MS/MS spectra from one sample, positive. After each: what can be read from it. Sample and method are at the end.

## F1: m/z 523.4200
50-100%: m/z 89.0594, 133.0860
10-50%: m/z 177.1123, 327.1990, 521.3438, 197.2274, 85.1010 [C6H13+], 99.1161 [C7H15+], 113.1324 [C8H17+], 463.3011
0-10%: m/z 403.2794, 329.3004, 523.4194 [C28H59O8+ precursor], 107.0676, 95.0849 [C7H11+], 141.1635 [C10H21+], 221.1337, 97.1005 [C7H13+], 127.1491, 285.2740, 111.1148, 83.0874, 86.1061, 283.1718, 117.0909, 134.0892, 163.1483, 165.1637, 178.1140, 461.3177
Annotation: Likely formula C28H58O8 ([M+H]+, ion C28H59O8+). Likely class: Organooxygen compounds. Confidence 0.95. tR 5.4 min.
Possible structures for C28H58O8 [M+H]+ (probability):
- CCCCCCCCCCCCCCOCCOCCOCCOCCOCCOCCOCCO, p=0.37
- none of these, p=0.63

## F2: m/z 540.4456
50-100%: m/z 133.0849, 89.0597, 523.4197 [C28H59O8+ (loss of NH3)], 177.1118, 327.2002 [C14H31O8+]
10-50%: m/z 524.4240, 540.4446 [C28H62NO8+ precursor], 329.3045, 285.2771 [C18H37O2+], 221.1396, 85.0999, 113.1319 [C8H17+], 197.2243, 239.1484 [C10H23O6+], 90.0642, 283.1754 [C12H27O7+], 435.3718 [C27H49NO3+•]
0-10%: m/z 525.4277, 111.1160 [C8H15+], 117.0886, 417.3568, 103.0402, 286.2758, 537.3376, 241.2524 [C16H33O+], 142.0320, 328.2070, 128.1525, 330.3103, 309.2746, 479.3843, 222.1388, 87.0439 [C4H7O2+], 109.1012 [C8H13+], 147.0996, 210.1162
Annotation: Likely formula C28H58O8 ([M+NH4]+, ion C28H62NO8+). Likely class: Organooxygen compounds. Confidence 0.95. tR 5.4 min.
Possible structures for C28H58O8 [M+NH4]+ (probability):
- CCCCCCCCCCCCCCOCCOCCOCCOCCOCCOCCOCCO, p=0.52
- none of these, p=0.48

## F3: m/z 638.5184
50-100%: m/z 339.3261 [C22H43O2+]
10-50%: m/z 577.4567, 340.3292, 223.1457
0-10%: m/z 621.4955 [C34H69O9+ (loss of NH3)], 578.4611 [C31H64NO8+ (loss of C3H8O)], 133.0854, 269.1485, 638.5186 [C34H72NO9+ precursor], 139.1219, 311.2916, 341.3344, 335.2660, 335.1917
Annotation: Likely formula C34H68O9 ([M+NH4]+, ion C34H72NO9+). Confidence 0.92. tR 7.1 min.
Possible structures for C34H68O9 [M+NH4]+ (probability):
- CCCCCCCCCCCCCCCCCCCC(=O)OCCOCCOCCOCCOCCOCCOCCO (in silico), p=0.18
- CCCCCCCCC=CCCCCCCCCOCCOCCOCCOCCOCCOCCOCCOCCO, p=0.07
- none of these, p=0.75

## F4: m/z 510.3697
50-100%: m/z 142.0259 [C2H9NO4P+], 369.3501 [C27H45+]
10-50%: m/z 147.1165 [C11H15+], 370.3544
0-10%: m/z 161.1296, 175.1487 [C13H19+], 123.1162 [C9H15+], 135.1165 [C10H15+], 109.1015 [C8H13+], 131.0863, 133.0996, 371.3643, 173.1280, 217.1903, 201.1629 [C15H21+], 148.1194, 124.0834, 165.1629 [C12H21+], 189.1644 [C14H21+], 85.1019, 107.0855 [C8H11+], 177.1612, 83.0842, 257.2228, 179.1823, 105.0699 [C8H9+]
Annotation: C29H52NO4P, [M+H]+: CC(C)CCCC(C)C1CCC2C3CC=C4CC(OP(=O)(O)OCCN)CCC4(C)C3CCC12C or an isomer (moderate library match). tR 6.1 min.

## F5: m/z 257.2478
50-100%: m/z 257.2480 [C16H33O2+ precursor]
10-50%: m/z 103.0752 [C5H11O2+], 85.1003 [C6H13+], 89.0589, 97.1011 [C7H13+]
0-10%: m/z 139.1120 [C9H15O+], 97.0650 [C6H9O+], 117.0900 [C6H13O2+], 219.2077, 83.0849 [C6H11+], 174.1562, 177.1502, 153.1278, 109.1025, 99.1176 [C7H15+], 81.0732, 99.0818, 93.0709, 163.1521, 135.1157 [C10H15+], 125.0828, 101.0551, 121.1019 [C9H13+], 150.1265, 181.1628, 107.0829, 129.0926, 159.1344, 173.1566, 100.1227, 145.1215 [C8H17O2+], 127.1522, 116.8974, 102.0630, 255.2159, 95.0884
Annotation: Ion formula C16H33O2+; adduct and structure open. Confidence 1.00. tR 6.5 min.
Possible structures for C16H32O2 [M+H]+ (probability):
- Methyl pentadecanoate, CCCCCCCCCCCCCCC(=O)OC, p=0.30
- Tetradecyl acetate, CCCCCCCCCCCCCCOC(C)=O, p=0.05
- none of these, p=0.65

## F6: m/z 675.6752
50-100%: m/z 338.3415 [C22H44NO+]
10-50%: m/z 339.3447, 321.3154 [C22H41O+]
0-10%: m/z 355.2655
Annotation: Ion formula C44H87N2O2+; adduct and structure open. Likely class: Fatty Acyls. Confidence 0.99. tR 7.4 min.

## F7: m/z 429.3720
50-100%: m/z 429.3694 [C29H49O2+ precursor], 165.0905 [C10H13O2+]
10-50%: m/z 177.0921, 163.1123 [C11H15O+], 167.0663, 191.1089, 373.3092 [C25H41O2+ (loss of C4H8)], 401.3400 [C27H45O2+ (loss of C2H4)]
0-10%: m/z 427.3021, 95.0832, 203.1400, 166.0928, 205.1214 [C13H17O2+], 163.0709, 289.2156 [C19H29O2+], 173.1328 [C13H17+], 91.0229, 135.0834, 189.0721, 270.2296, 200.1160, 303.2288, 374.3118, 118.8382, 165.0523, 168.0750, 185.1002, 191.1776, 160.0837, 359.3000, 175.1181, 279.1013, 133.0997, 317.2405, 183.1725, 219.1418
Annotation: Ion formula C29H49O2+; adduct and structure open. Confidence 0.98. tR 8.2 min.

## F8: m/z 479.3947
50-100%: m/z 89.0595, 133.0856
10-50%: m/z 283.1751 [C12H27O7+], 177.1118, 85.1007 [C6H13+]
0-10%: m/z 99.1172 [C7H15+], 113.1351, 479.3922 [C26H55O7+ precursor], 107.0684, 97.0994, 241.2517 [C16H33O+], 221.1403, 197.2238, 134.0860, 285.2814, 83.0849 [C6H11+], 141.1617, 117.0878, 239.1514, 131.0690, 127.1468, 155.1780, 135.0982, 195.1196, 329.3044
Annotation: Likely formula C26H54O7 ([M+H]+, ion C26H55O7+). Likely class: Organooxygen compounds. Confidence 0.97. tR 5.5 min.
Possible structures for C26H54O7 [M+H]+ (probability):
- 3,6,9,12,15,18-Hexaoxadotriacontan-1-ol, CCCCCCCCCCCCCCOCCOCCOCCOCCOCCOCCO, p=0.47
- none of these, p=0.53

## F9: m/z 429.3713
50-100%: m/z 429.3712 [C29H49O2+ precursor], 165.0907 [C10H13O2+]
10-50%: m/z 166.0943, 163.1106 [C11H15O+]
0-10%: m/z 149.0951 [C10H13O+], 191.1072 [C12H15O2+], 164.0822 [C10H12O2+•], 205.1202, 137.0951 [C9H13O+], 275.2018, 135.0829, 177.0932, 219.1337, 411.3607 [C29H47O+ (loss of H2O)], 121.0659, 233.1552, 412.3740, 136.0911, 122.0722, 175.1090
Annotation: Ion formula C29H49O2+; adduct and structure open. Likely class: Prenol lipids. Confidence 0.98. tR 9.1 min.
Possible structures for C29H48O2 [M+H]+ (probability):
- Cc1c(C)c2c(c(C)c1O)CCC(C)(C=CCC(C)CCCC(C)CCCC(C)C)O2, p=0.26
- none of these, p=0.74

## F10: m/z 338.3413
50-100%: m/z 338.3414 [C22H44NO+ precursor]
10-50%: m/z 321.3145 [C22H41O+ (loss of NH3)], 97.1006 [C7H13+], 303.3041 [C22H39+ (loss of H2O + NH3)]
0-10%: m/z 111.1169 [C8H15+], 83.0854 [C6H11+], 322.3191, 100.0763 [C5H10NO+], 254.2464 [C16H32NO+ (loss of C6H12)], 128.1063 [C7H14NO+], 114.0912 [C6H12NO+], 95.0865, 125.1320 [C9H17+], 123.1170 [C9H15+], 81.0701 [C6H9+], 170.1550, 156.1380 [C9H18NO+], 135.1164 [C10H15+], 121.1012 [C9H13+], 142.1213, 163.1482 [C12H19+], 85.1012 [C6H13+], 93.0695 [C7H9+], 149.1333, 268.2614, 125.0961 [C8H13O+], 137.1326 [C10H17+], 97.0649 [C6H9O+], 184.1689 [C11H22NO+], 198.1847 [C12H24NO+], 107.0858 [C8H11+], 177.1643 [C13H21+], 240.2341, 109.1011 [C8H13+], 167.1409, 212.2031
Annotation: [M+H]+ of FA 22:1 amide, C22H43NO; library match, given at the level the spectrum supports. tR 7.4 min.

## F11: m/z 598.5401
50-100%: m/z 580.5302 [C36H70NO4+ (loss of H2O)]
10-50%: m/z 598.5386 [C36H72NO5+ precursor], 262.2533 [C18H32N+], 581.5368, 280.2610, 98.9841, 121.1001 [C9H13+], 562.5198 [C36H68NO3+ (loss of 2 H2O)], 90.0535, 95.0871, 300.2721, 582.5406, 563.5569, 93.0695 [C7H9+], 109.1038, 264.2405, 245.2328, 246.2319, 81.0716, 105.0473, 499.5097 [C32H67O3+ (loss of C4H5NO2)]
0-10%: m/z 105.0691 [C8H9+], 562.4731, 81.0306, 85.1020 [C6H13+], 563.5239, 587.0364, 79.0552, 141.0673, 235.2173, 123.0805 [C8H11O+], 281.2472 [C18H33O2+], 335.1834, 123.1151, 295.2854, 596.5117
Annotation: Ion formula C36H72NO5+; adduct and structure open. Confidence 0.95. tR 8.3 min.

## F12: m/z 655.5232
50-100%: m/z 308.2584 [C19H34NO2+]
10-50%: m/z 413.3012 [C22H41N2O5+], 326.2701 [C19H36NO3+], 163.0720 [C5H11N2O4+], 280.2611, 251.2369 [C17H31O+], 395.2950, 106.0467, 637.5140 [C37H69N2O6+ (loss of H2O)], 309.2631, 145.0578, 330.2639 [C18H36NO4+], 638.5146, 233.2258 [C17H29+], 414.3101
0-10%: m/z 652.5664, 431.3059, 281.2642, 116.0324, 195.1778, 234.2315, 252.2376, 81.0683, 396.2846, 109.0992, 283.2632 [C18H35O2+], 239.0933, 177.1638 [C13H21+], 327.2674 [C23H35O+], 163.1496, 107.0492, 592.5061, 121.1014 [C9H13+], 95.0800, 121.0648, 97.0652
Annotation: Likely formula C37H70N2O7 ([M+H]+, ion C37H71N2O7+). Likely class: Carboxylic acids and derivatives. Confidence 0.95. tR 8.0 min.
Possible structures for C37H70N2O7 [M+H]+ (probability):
- CC(C)CCCCCCCCCCCC(=O)OC(CCCCCCCCCCCC(C)C)CC(=O)NCC(=O)NC(CO)C(=O)O, p=0.49
- NAGlySer 15:0/17:0, CCCCCCCCCCCCCCC(=O)OC(CCCCCCCC)CCCCCCCC(=O)NCC(=O)NC(CO)C(=O)O, p=0.05
- none of these, p=0.46

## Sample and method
Source: Homo sapiens
MS platform: maXis
Study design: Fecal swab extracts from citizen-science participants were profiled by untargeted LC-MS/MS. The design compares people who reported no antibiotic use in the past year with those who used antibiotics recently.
Method: RP C18 LC-MS/MS positive, maXis qTOF
Extract: 90% ethanol
Material: feces (swab extract)
Title: AMG 500 antibiotics 09222016
Repository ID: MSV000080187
